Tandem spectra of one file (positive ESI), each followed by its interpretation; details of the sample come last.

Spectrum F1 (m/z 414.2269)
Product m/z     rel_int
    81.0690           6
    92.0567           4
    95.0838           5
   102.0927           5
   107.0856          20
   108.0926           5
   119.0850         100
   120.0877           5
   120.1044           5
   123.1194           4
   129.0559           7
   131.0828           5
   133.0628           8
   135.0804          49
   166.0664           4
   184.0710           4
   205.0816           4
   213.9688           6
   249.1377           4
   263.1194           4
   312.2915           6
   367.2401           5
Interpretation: The ion is C24H32NO5+. Elutes at 7.2 min.
Peak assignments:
- 81.0690 C6H9+
- 107.0856 C8H11+
- 119.0850 C9H11+
- 135.0804 C9H11O+

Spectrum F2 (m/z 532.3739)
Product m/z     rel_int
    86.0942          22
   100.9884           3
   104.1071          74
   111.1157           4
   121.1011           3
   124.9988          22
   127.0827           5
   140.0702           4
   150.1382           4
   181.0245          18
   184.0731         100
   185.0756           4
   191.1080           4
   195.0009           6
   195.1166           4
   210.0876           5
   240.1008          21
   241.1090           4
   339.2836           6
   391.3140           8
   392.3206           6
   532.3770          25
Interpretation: The ion is C28H55NO6P+. Likely class: Glycerophospholipids. Elutes at 7.3 min.
Peak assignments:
- 104.1071 C5H14NO+
- 111.1157 C8H15+
- 124.9988 C2H6O4P+
- 184.0731 C5H15NO4P+
- 210.0876 C7H17NO4P+
- 532.3770 precursor

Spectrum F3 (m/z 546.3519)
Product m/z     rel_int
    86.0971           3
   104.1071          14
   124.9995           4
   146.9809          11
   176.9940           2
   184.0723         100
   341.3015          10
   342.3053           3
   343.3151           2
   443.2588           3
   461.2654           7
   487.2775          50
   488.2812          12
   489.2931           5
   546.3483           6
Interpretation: The ion is C26H54NNaO7P+. Likely class: Glycerophospholipids. Elutes at 7.4 min.
Peak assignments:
- 104.1071 C5H14NO+
- 146.9809 C2H5NaO4P+
- 487.2775 C23H45NaO7P+ (C3H9N lost)
- 489.2931 C23H47NaO7P+ (C3H7N lost)
- 546.3483 precursor

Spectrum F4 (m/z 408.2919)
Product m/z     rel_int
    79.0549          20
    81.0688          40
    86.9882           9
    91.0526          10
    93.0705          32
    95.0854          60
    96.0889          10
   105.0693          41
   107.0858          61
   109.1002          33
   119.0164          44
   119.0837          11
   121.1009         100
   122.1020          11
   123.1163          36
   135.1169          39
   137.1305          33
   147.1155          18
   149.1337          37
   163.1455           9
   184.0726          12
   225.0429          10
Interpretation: The ion is C24H42NO2S+. Elutes at 7.6 min.
Peak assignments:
- 79.0549 C6H7+
- 81.0688 C6H9+
- 93.0705 C7H9+
- 95.0854 C7H11+
- 105.0693 C8H9+
- 107.0858 C8H11+
- 109.1002 C8H13+
- 119.0164 C4H7O2S+
- 121.1009 C9H13+
- 123.1163 C9H15+
- 135.1169 C10H15+

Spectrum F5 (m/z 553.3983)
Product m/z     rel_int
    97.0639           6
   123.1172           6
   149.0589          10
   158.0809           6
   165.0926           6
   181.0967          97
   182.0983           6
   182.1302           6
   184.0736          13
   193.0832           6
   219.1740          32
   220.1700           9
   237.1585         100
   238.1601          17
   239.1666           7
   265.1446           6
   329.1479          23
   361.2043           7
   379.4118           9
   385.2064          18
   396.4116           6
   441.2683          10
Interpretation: [M+H]+ of C34H52N2O4. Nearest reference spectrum Antioxidant 1024, CC(C)(C)c1cc(CCC(=O)NNC(=O)CCc2cc(C(C)(C)C)c(O)c(C(C)(C)C)c2)cc(C(C)(C)C)c1O; the fit is partial, so an isomer is as likely. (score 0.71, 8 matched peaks). Elutes at 7.9 min.
Peak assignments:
- 149.0589 C9H9O2+
- 181.0967 C9H13N2O2+
- 219.1740 C15H23O+
- 237.1585 C13H21N2O2+
- 329.1479 C18H21N2O4+

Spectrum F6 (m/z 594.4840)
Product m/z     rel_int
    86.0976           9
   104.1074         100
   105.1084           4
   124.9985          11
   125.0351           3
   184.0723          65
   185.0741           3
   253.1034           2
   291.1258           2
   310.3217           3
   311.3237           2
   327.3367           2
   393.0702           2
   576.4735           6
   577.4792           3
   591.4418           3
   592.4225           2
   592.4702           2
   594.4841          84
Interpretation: Ion C32H69NO6P+, likely [M+H]+ of C32H68NO6P; structure open. Likely class: Glycerophospholipids. Elutes at 9.0 min.
Peak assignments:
- 104.1074 C5H14NO+
- 184.0723 C5H15NO4P+
- 576.4735 C32H67NO5P+ (H2O lost)
- 594.4841 precursor

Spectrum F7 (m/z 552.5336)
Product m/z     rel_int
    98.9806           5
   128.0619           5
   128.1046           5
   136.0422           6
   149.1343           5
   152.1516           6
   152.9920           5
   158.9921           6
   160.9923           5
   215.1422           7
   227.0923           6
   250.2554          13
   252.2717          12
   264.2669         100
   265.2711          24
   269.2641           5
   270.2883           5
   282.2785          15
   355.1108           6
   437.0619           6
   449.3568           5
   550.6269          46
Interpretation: Head-group and chain ions give ceramide: Cer 18:1;O2/17:0, C35H69NO3, [M+H]+. Elutes at 9.8 min.
Peak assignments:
- 264.2669 C18H34N+
- 282.2785 C18H36NO+

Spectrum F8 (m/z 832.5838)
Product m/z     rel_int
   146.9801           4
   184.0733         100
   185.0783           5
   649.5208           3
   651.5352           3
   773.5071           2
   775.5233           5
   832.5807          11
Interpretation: Ion C48H83NO8P+, likely [M+H]+ of C48H82NO8P; structure open. Likely class: Glycerophospholipids. Elutes at 10.1 min.
Peak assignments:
- 184.0733 C5H15NO4P+
- 775.5233 C45H76O8P+ (C3H7N lost)
- 832.5807 precursor

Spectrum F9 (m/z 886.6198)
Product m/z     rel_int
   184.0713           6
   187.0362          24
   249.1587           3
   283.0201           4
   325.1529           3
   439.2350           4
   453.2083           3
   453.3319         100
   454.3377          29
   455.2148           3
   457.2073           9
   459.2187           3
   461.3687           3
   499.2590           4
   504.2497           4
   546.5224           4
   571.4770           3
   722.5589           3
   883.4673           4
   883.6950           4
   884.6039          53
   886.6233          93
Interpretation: [M+Na]+ of Hex2Cer 34:0;O2, C46H89NO13. This ion alone may not settle the call. Elutes at 11.1 min.
Peak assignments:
- 457.2073 C22H33O10+
- 886.6233 precursor

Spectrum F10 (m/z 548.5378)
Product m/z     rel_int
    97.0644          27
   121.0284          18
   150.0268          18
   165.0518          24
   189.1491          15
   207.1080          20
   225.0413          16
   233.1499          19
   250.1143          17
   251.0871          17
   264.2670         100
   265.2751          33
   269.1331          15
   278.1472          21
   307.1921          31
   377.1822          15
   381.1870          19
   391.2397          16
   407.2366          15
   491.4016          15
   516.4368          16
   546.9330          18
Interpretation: Lipid: Cer 18:1;O2/18:0 (C36H71NO3, [M+H-H2O]+). Double-bond positions are not determined. Elutes at 11.2 min.
Peak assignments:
- 97.0644 C6H9O+
- 264.2670 C18H34N+

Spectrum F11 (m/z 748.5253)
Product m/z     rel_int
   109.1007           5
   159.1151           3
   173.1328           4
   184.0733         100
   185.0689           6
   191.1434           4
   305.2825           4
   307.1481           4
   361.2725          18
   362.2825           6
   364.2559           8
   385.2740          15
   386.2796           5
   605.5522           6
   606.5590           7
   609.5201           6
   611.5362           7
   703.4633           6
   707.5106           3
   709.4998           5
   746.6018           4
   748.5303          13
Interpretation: Best ion formula, uncertain: C43H75NO7P+. Likely class: Glycerophospholipids. Elutes at 11.4 min.
Peak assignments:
- 109.1007 C8H13+
- 184.0733 C5H15NO4P+
- 361.2725 C23H37O3+
- 385.2740 C25H37O3+
- 606.5590 C42H72NO+
- 611.5362 C41H71O3+
- 748.5303 precursor

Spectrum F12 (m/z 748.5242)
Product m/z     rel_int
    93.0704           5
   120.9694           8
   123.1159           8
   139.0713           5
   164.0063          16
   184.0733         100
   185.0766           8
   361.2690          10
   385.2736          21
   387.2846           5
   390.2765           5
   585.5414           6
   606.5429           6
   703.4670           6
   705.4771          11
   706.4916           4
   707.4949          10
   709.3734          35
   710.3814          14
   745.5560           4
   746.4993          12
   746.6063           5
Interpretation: Best ion formula, uncertain: C43H75NO7P+. Likely class: Glycerophospholipids. Elutes at 12.2 min.
Peak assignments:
- 93.0704 C7H9+
- 123.1159 C9H15+
- 184.0733 C5H15NO4P+
- 385.2736 C25H37O3+
- 390.2765 C20H41NO4P+
- 606.5429 C38H72NO4+
- 703.4670 C41H68O7P+ (C2H7N lost)

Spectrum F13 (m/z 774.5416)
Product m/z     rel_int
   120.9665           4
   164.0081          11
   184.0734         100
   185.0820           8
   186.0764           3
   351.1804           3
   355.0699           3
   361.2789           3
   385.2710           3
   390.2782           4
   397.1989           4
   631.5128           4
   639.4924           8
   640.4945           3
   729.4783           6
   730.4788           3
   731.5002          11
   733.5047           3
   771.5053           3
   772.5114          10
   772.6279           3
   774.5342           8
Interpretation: The ion is C45H77NO7P+. Likely class: Glycerophospholipids. Elutes at 13.0 min.
Peak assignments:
- 184.0734 C5H15NO4P+
- 731.5002 C43H72O7P+ (C2H5N lost)
- 774.5342 precursor

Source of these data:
Source: Homo sapiens
MS platform: maXis
Material: sputum
Method: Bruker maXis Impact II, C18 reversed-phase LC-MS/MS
Extract: ethyl acetate and methanol
Clinical group: cystic fibrosis
Title: Longitudinal CF Sputum Samples
